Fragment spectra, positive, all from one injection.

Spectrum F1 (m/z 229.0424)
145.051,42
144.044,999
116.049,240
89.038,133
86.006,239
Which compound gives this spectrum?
C12H9N2OS+; most likely C12H8N2OS as [M+H]+. No structure assigned. Likely class: Indoles and derivatives. Observed at 7.8 min.
Fragment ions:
- 86.006 = C3H4NS+
- 89.038 = C7H5+
- 116.049 = C8H6N+
- 144.044 = C9H6NO+
Ranked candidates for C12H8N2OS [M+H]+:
- Indothiazinone, O=C(c1nccs1)c1c[nH]c2ccccc12 (0.30)
- O=C(c1cncs1)c1c[nH]c2ccccc12 (in silico) (0.06)
- none of these (0.64)

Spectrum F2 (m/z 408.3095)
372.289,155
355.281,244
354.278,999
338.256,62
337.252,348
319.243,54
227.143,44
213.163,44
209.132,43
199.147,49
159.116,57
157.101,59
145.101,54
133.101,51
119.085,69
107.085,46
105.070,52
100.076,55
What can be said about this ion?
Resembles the [M+H]+ spectrum of a known compound (CC(CCC(=O)OCCN)C1CCC2C3C(O)CC4CC(O)CCC4(C)C3CC(O)C12C, m/z 452.3370); the precursor differs by -C2H4O. So [M+H]+ of C24H41NO4. The link is tentative. Observed at 7.8 min.
Fragment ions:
- 100.076 = C5H10NO+
- 105.070 = C8H9+
- 107.085 = C8H11+
- 119.085 = C9H11+
- 133.101 = C10H13+
- 157.101 = C12H13+
- 159.116 = C12H15+
- 199.147 = C15H19+
- 209.132 = C16H17+
- 213.163 = C16H21+
- 319.243 = C24H31+
- 337.252 = C24H33O+
- 354.278 = C24H36NO+
- 372.289 = C24H38NO2+

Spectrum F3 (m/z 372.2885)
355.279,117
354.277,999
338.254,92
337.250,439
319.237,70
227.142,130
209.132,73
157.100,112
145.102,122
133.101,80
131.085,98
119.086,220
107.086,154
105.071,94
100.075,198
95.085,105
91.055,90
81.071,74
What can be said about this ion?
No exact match. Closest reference: glycocholic acid, CC(CCC(=O)NCC(=O)O)C1CCC2C3C(O)CC4CC(O)CCC4(C)C3CC(O)C12C ([M+H-2H2O]+ 430.2952), shifted by -58.0055 (-C2H2O2). Ion formula C24H38NO2+. The formula is firmer than the structure. Co-elutes with F2, which gives this ion as a fragment: possibly formed in the source. Observed at 7.8 min.
Fragment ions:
- 81.071 = C6H9+
- 95.085 = C7H11+
- 100.075 = C5H10NO+
- 107.086 = C8H11+
- 119.086 = C9H11+
- 131.085 = C10H11+
- 133.101 = C10H13+
- 157.100 = C12H13+
- 227.142 = C16H19O+
- 337.250 = C24H33O+
- 354.277 = C24H36NO+

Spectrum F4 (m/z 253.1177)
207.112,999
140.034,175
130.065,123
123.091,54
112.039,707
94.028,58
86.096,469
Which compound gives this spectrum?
C12H17N2O4+; most likely C12H16N2O4 as [M+H]+. No structure assigned. Likely class: Carboxylic acids and derivatives. Observed at 7.8 min.
Fragment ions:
- 86.096 = C5H12N+
- 94.028 = C5H4NO+
- 112.039 = C5H6NO2+
- 123.091 = C7H11N2+
- 130.065 = C9H8N+
- 140.034 = C6H6NO3+
- 207.112 = C11H15N2O2+
Ranked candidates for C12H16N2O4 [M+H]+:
- CCC(C)C(NC(=O)c1ncccc1O)C(=O)O (0.16)
- none of these (0.84)

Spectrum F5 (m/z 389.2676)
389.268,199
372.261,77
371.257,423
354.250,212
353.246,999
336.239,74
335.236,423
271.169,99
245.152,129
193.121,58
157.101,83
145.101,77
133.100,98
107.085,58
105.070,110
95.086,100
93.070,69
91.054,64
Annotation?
Composition C24H37O4+; not identified further. Likely class: Steroids and steroid derivatives. May be an in-source fragment. Observed at 7.9 min.
Fragment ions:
- 91.054 = C7H7+
- 93.070 = C7H9+
- 95.086 = C7H11+
- 105.070 = C8H9+
- 107.085 = C8H11+
- 133.100 = C10H13+
- 145.101 = C11H13+
- 157.101 = C12H13+
- 193.121 = C12H17O2+
- 245.152 = C16H21O2+
- 271.169 = C18H23O2+
- 335.236 = C24H31O+
- 353.246 = C24H33O2+
- 371.257 = C24H35O3+
- 389.268 = C24H37O4+ (precursor)

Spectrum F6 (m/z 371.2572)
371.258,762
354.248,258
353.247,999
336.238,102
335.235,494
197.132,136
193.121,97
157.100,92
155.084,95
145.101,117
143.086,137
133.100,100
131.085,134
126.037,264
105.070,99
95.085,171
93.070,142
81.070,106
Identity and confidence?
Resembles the [M+H-H2O]+ spectrum of Gitoxigenin (CC12CCC(O)CC1CCC1C2CCC2(C)C(C3=CC(=O)OC3)C(O)CC12O, m/z 373.2373); the precursor differs by +CH2 -O. Ion formula C24H35O3+. The formula is firmer than the structure. Co-elutes with F5, which gives this ion as a fragment: possibly formed in the source. Observed at 7.9 min.
Fragment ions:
- 81.070 = C6H9+
- 93.070 = C7H9+
- 95.085 = C7H11+
- 105.070 = C8H9+
- 131.085 = C10H11+
- 143.086 = C11H11+
- 145.101 = C11H13+
- 155.084 = C12H11+
- 157.100 = C12H13+
- 197.132 = C15H17+
- 335.235 = C24H31O+
- 353.247 = C24H33O2+
- 371.258 = C24H35O3+ (precursor)

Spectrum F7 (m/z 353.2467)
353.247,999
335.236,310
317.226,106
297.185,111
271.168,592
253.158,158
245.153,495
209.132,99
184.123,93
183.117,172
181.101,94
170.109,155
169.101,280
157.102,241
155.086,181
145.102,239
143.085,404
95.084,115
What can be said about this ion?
Composition C24H33O2+; not identified further. Likely class: Steroids and steroid derivatives. May be an in-source fragment. Observed at 7.9 min.
Fragment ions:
- 143.085 = C11H11+
- 155.086 = C12H11+
- 169.101 = C13H13+
- 170.109 = C13H14+•
- 181.101 = C14H13+
- 209.132 = C16H17+
- 245.153 = C16H21O2+
- 253.158 = C18H21O+
- 271.168 = C18H23O2+
- 297.185 = C20H25O2+
- 317.226 = C24H29+
- 335.236 = C24H31O+
- 353.247 = C24H33O2+ (precursor)

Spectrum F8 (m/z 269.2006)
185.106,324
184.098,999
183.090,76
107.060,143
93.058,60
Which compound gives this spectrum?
C18H24N2, seen as [M+H]+; assigned to 6PPD, CC(C)CC(C)Nc1ccc(Nc2ccccc2)cc1. Observed at 7.9 min.
Fragment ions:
- 107.060 = C6H7N2+
- 183.090 = C12H11N2+
- 184.098 = C12H12N2+•
Ranked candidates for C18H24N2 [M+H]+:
- 6PPD, CC(C)CC(C)Nc1ccc(Nc2ccccc2)cc1 (0.95)
- none of these (0.05)

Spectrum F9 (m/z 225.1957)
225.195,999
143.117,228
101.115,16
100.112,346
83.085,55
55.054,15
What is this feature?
C13H24N2O, seen as [M+H]+; assigned to Dicyclohexylurea, O=C(NC1CCCCC1)NC1CCCCC1. Likely class: Organic carbonic acids and derivatives. Observed at 8.0 min.
Fragment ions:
- 55.054 = C4H7+
- 83.085 = C6H11+
- 100.112 = C6H14N+
- 143.117 = C7H15N2O+
- 225.195 = C13H25N2O+ (precursor)
Ranked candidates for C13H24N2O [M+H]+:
- Dicyclohexylurea, O=C(NC1CCCCC1)NC1CCCCC1 (0.97)
- none of these (0.03)

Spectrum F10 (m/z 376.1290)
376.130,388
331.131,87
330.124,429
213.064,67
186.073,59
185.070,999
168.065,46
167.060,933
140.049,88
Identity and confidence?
C21H18N3O4+; most likely C21H17N3O4 as [M+H]+. No structure assigned. Observed at 8.0 min.
Fragment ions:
- 140.049 = C10H6N+
- 167.060 = C11H7N2+
- 185.070 = C11H9N2O+
- 330.124 = C20H16N3O2+
- 376.130 = C21H18N3O4+ (precursor)
Ranked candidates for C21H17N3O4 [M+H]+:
- O=C(NC(Cc1ccc(O)cc1)C(=O)O)c1cc2c(cn1)[nH]c1ccccc12 (0.17)
- O=C(NC(Cc1ccc(O)cc1)C(=O)O)c1nccc2c1[nH]c1ccccc12 (in silico) (0.16)
- none of these (0.67)

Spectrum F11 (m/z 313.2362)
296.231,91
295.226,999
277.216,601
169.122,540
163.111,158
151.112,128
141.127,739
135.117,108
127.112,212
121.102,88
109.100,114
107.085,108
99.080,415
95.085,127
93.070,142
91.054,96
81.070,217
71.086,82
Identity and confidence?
Composition C18H33O4+; not identified further. Observed at 8.1 min.
Fragment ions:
- 71.086 = C5H11+
- 81.070 = C6H9+
- 91.054 = C7H7+
- 93.070 = C7H9+
- 95.085 = C7H11+
- 99.080 = C6H11O+
- 107.085 = C8H11+
- 109.100 = C8H13+
- 127.112 = C8H15O+
- 135.117 = C10H15+
- 141.127 = C9H17O+
- 151.112 = C10H15O+
- 163.111 = C11H15O+
- 169.122 = C10H17O2+
- 277.216 = C18H29O2+
- 295.226 = C18H31O3+

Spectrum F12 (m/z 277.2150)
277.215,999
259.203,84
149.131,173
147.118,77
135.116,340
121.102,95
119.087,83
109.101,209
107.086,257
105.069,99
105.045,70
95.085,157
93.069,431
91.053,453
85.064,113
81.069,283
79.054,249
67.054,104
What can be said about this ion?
Composition C18H29O2+; not identified further. Observed at 8.2 min.
Fragment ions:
- 67.054 = C5H7+
- 79.054 = C6H7+
- 81.069 = C6H9+
- 85.064 = C5H9O+
- 91.053 = C7H7+
- 93.069 = C7H9+
- 95.085 = C7H11+
- 105.069 = C8H9+
- 107.086 = C8H11+
- 109.101 = C8H13+
- 135.116 = C10H15+
- 277.215 = C18H29O2+ (precursor)

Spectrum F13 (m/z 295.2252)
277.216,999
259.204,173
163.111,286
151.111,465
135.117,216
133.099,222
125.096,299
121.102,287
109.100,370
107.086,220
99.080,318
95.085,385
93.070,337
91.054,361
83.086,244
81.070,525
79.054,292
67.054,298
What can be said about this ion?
Composition C18H31O3+; not identified further. Observed at 8.2 min.
Fragment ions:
- 67.054 = C5H7+
- 79.054 = C6H7+
- 81.070 = C6H9+
- 83.086 = C6H11+
- 91.054 = C7H7+
- 93.070 = C7H9+
- 95.085 = C7H11+
- 99.080 = C6H11O+
- 107.086 = C8H11+
- 109.100 = C8H13+
- 121.102 = C9H13+
- 125.096 = C8H13O+
- 135.117 = C10H15+
- 151.111 = C10H15O+
- 163.111 = C11H15O+
- 259.204 = C18H27O+
- 277.216 = C18H29O2+

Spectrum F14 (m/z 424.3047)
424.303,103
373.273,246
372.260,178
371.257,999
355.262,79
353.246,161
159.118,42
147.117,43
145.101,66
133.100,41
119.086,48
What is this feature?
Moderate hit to 3-Dehydrocholic acid, CC(CCC(=O)O)C1CCC2C3C(O)CC4CC(=O)CCC4(C)C3CC(O)C12C; C24H38O5 as [M+NH4]+. The formula is firmer than the structure. Observed at 8.2 min.
Fragment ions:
- 119.086 = C9H11+
- 133.100 = C10H13+
- 145.101 = C11H13+
- 147.117 = C11H15+
- 353.246 = C24H33O2+
- 371.257 = C24H35O3+
- 424.303 = C24H42NO5+ (precursor)

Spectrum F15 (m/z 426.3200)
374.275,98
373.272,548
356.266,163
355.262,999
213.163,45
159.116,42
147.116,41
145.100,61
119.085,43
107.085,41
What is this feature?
C24H40O5, seen as [M+NH4]+. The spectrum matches cholic acid, C1C2C(C(O)CC3CC(O)CCC32C)C2CCC(C(C)CCC(=O)O)C2(C)C1O (MSI level 2). Observed at 8.3 min.
Fragment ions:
- 107.085 = C8H11+
- 119.085 = C9H11+
- 147.116 = C11H15+
- 159.116 = C12H15+
- 213.163 = C16H21+
- 355.262 = C24H35O2+
- 373.272 = C24H37O3+

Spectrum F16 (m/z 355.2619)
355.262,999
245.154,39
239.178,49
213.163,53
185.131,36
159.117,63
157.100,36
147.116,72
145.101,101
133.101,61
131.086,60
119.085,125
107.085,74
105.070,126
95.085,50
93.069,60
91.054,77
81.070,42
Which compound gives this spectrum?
Composition C24H35O2+; not identified further. Co-elutes with F15, which gives this ion as a fragment: possibly formed in the source. Observed at 8.3 min.
Fragment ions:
- 81.070 = C6H9+
- 91.054 = C7H7+
- 93.069 = C7H9+
- 95.085 = C7H11+
- 105.070 = C8H9+
- 107.085 = C8H11+
- 119.085 = C9H11+
- 131.086 = C10H11+
- 133.101 = C10H13+
- 145.101 = C11H13+
- 147.116 = C11H15+
- 157.100 = C12H13+
- 159.117 = C12H15+
- 185.131 = C14H17+
- 213.163 = C16H21+
- 245.154 = C16H21O2+
- 355.262 = C24H35O2+ (precursor)

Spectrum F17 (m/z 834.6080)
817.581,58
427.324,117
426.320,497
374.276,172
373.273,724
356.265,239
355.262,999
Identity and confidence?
Composition C48H84NO10+; not identified further. Observed at 8.3 min.
Fragment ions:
- 355.262 = C24H35O2+
- 373.273 = C24H37O3+
- 426.320 = C24H44NO5+
- 817.581 = C48H81O10+

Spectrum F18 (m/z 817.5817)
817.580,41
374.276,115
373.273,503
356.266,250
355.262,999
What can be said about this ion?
Composition C48H81O10+; not identified further. Observed at 8.3 min.
Fragment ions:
- 355.262 = C24H35O2+
- 373.273 = C24H37O3+
- 817.580 = C48H81O10+ (precursor)
Ranked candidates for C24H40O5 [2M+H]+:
- cholic acid, CC(CCC(=O)O)C1CCC2C3C(O)CC4CC(O)CCC4(C)C3CC(O)C12C (0.30)
- none of these (0.70)

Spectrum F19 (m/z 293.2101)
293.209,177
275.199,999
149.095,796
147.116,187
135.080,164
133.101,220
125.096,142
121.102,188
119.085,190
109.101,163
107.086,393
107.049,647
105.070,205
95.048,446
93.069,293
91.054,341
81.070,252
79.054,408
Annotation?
Composition C18H29O3+; not identified further. Observed at 8.4 min.
Fragment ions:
- 79.054 = C6H7+
- 81.070 = C6H9+
- 91.054 = C7H7+
- 93.069 = C7H9+
- 95.048 = C6H7O+
- 105.070 = C8H9+
- 107.049 = C7H7O+
- 107.086 = C8H11+
- 109.101 = C8H13+
- 119.085 = C9H11+
- 121.102 = C9H13+
- 125.096 = C8H13O+
- 133.101 = C10H13+
- 135.080 = C9H11O+
- 147.116 = C11H15+
- 149.095 = C10H13O+
- 275.199 = C18H27O2+
- 293.209 = C18H29O3+ (precursor)

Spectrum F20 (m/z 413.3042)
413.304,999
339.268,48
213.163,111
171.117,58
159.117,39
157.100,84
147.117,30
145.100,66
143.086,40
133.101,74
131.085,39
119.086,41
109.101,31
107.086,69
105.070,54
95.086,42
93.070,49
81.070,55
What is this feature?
Composition C27H41O3+; not identified further. Observed at 8.5 min.
Fragment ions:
- 81.070 = C6H9+
- 93.070 = C7H9+
- 95.086 = C7H11+
- 105.070 = C8H9+
- 107.086 = C8H11+
- 109.101 = C8H13+
- 131.085 = C10H11+
- 133.101 = C10H13+
- 143.086 = C11H11+
- 145.100 = C11H13+
- 147.117 = C11H15+
- 157.100 = C12H13+
- 159.117 = C12H15+
- 171.117 = C13H15+
- 213.163 = C16H21+
- 339.268 = C24H35O+
- 413.304 = C27H41O3+ (precursor)

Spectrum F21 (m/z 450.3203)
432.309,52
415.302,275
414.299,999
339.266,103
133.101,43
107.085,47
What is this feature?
Glycoursodeoxycholic acid, CC(CCC(=O)NCC(=O)O)C1CCC2C3C(O)CC4CC(O)CCC4(C)C3CCC12C or a close isomer (C26H43NO5, [M+H]+). Observed at 8.5 min.
Fragment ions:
- 107.085 = C8H11+
- 133.101 = C10H13+
- 339.266 = C24H35O+
- 414.299 = C26H40NO3+
- 432.309 = C26H42NO4+

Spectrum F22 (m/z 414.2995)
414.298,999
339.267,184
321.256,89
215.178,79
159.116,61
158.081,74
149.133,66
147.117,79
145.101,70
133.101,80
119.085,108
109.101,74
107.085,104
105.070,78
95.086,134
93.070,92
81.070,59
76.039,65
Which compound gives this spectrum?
Composition C26H40NO3+; not identified further. May be an in-source fragment. Possibly an in-source product of F21. Observed at 8.5 min.
Fragment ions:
- 76.039 = C2H6NO2+
- 81.070 = C6H9+
- 93.070 = C7H9+
- 95.086 = C7H11+
- 105.070 = C8H9+
- 107.085 = C8H11+
- 109.101 = C8H13+
- 119.085 = C9H11+
- 133.101 = C10H13+
- 145.101 = C11H13+
- 147.117 = C11H15+
- 158.081 = C7H12NO3+
- 159.116 = C12H15+
- 321.256 = C24H33+
- 339.267 = C24H35O+
- 414.298 = C26H40NO3+ (precursor)

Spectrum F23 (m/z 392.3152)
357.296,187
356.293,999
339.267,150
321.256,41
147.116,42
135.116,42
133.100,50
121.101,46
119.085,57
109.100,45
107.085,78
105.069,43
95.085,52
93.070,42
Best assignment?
Composition C24H42NO3+; not identified further. Observed at 8.6 min.
Fragment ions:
- 93.070 = C7H9+
- 95.085 = C7H11+
- 105.069 = C8H9+
- 107.085 = C8H11+
- 109.100 = C8H13+
- 119.085 = C9H11+
- 121.101 = C9H13+
- 133.100 = C10H13+
- 135.116 = C10H15+
- 147.116 = C11H15+
- 321.256 = C24H33+
- 339.267 = C24H35O+
- 356.293 = C24H38NO+

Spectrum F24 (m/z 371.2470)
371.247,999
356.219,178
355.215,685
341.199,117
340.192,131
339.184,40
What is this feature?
Composition C26H31N2+; not identified further. Observed at 8.6 min.
Fragment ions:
- 341.199 = C24H25N2+
- 355.215 = C25H27N2+
- 371.247 = C26H31N2+ (precursor)

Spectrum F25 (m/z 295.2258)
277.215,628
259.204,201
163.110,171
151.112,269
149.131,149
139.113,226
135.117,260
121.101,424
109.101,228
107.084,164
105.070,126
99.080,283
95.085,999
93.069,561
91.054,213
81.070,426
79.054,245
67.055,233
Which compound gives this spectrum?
Composition C18H31O3+; not identified further. Observed at 8.6 min.
Fragment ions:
- 67.055 = C5H7+
- 79.054 = C6H7+
- 81.070 = C6H9+
- 91.054 = C7H7+
- 93.069 = C7H9+
- 95.085 = C7H11+
- 99.080 = C6H11O+
- 105.070 = C8H9+
- 109.101 = C8H13+
- 121.101 = C9H13+
- 135.117 = C10H15+
- 163.110 = C11H15O+
- 259.204 = C18H27O+
- 277.215 = C18H29O2+

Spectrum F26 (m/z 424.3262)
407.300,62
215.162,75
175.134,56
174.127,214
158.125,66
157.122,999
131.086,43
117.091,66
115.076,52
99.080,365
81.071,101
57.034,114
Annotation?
Composition C21H46NO7+; not identified further. Likely class: Organooxygen compounds. Observed at 8.6 min.
Fragment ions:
- 57.034 = C3H5O+
- 99.080 = C6H11O+
- 115.076 = C6H11O2+
- 117.091 = C6H13O2+
- 131.086 = C10H11+
- 157.122 = C9H17O2+
- 174.127 = C12H16N+
- 407.300 = C21H43O7+

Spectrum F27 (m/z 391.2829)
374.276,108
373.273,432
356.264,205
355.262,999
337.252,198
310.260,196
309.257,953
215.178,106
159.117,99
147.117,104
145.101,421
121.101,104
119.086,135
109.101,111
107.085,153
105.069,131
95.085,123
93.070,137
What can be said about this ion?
Putatively 12-Ketolithocholic acid (C24H38O4, [M+H]+): C1CC2C(CC(=O)C3(C)C(C(C)CCC(=O)O)CCC23)C2(C)CCC(O)CC12. Observed at 8.7 min.
Fragment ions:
- 93.070 = C7H9+
- 95.085 = C7H11+
- 105.069 = C8H9+
- 107.085 = C8H11+
- 109.101 = C8H13+
- 119.086 = C9H11+
- 121.101 = C9H13+
- 145.101 = C11H13+
- 147.117 = C11H15+
- 215.178 = C16H23+
- 309.257 = C23H33+
- 337.252 = C24H33O+
- 355.262 = C24H35O2+
- 373.273 = C24H37O3+

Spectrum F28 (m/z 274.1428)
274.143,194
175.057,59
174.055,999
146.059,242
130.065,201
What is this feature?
C16H20NO3+; most likely C16H19NO3 as [M+H]+. No structure assigned. Observed at 8.8 min.
Fragment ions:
- 130.065 = C9H8N+
- 146.059 = C9H8NO+
- 174.055 = C10H8NO2+
- 274.143 = C16H20NO3+ (precursor)

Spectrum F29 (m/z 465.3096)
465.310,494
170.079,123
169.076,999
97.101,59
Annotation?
No annotation. Observed at 8.9 min.

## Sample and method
MS platform: ESI-qQTOF Impact II
Run type: medium control
Medium: A1 medium
Method: positive mode UPLC-MS/MS
Extract: ethyl acetate crude extract
Study: Streptomyces sp. BRA-346 ChemicalElicitation Sup
MassIVE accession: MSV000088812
